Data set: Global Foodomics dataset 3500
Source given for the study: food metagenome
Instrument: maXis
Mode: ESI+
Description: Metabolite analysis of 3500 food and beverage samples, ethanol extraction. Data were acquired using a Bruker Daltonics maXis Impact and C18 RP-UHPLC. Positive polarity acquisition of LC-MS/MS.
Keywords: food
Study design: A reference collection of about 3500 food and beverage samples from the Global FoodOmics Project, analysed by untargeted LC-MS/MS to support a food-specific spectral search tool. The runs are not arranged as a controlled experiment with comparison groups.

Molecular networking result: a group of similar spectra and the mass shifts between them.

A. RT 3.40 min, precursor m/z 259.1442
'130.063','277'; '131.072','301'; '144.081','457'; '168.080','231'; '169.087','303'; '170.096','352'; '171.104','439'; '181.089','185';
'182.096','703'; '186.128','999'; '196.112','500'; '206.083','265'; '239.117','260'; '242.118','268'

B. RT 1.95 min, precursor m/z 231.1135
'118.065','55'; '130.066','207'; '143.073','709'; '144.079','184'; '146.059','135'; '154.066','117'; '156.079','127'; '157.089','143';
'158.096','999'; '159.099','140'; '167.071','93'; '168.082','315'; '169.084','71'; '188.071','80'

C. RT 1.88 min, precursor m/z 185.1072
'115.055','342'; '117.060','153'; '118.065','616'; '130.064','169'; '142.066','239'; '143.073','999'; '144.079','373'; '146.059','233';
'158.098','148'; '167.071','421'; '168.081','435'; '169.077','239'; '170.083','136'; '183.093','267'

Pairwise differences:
A = B +C2H4 (28.031)
B = C +CH2O2 (46.006)

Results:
B: C13H14N2O2, seen as [M+H]+. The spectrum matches Tetrahydroharman-3-carboxylic acid, CC1NC(C(=O)O)Cc2c1[nH]c1ccccc21 (MSI level 2).
A: Likely formula C15H18N2O2 ([M+H]+, ion C15H19N2O2+).
C: Ion formula C12H13N2+; adduct and structure open. Another ion of the same compound would help confirm this.
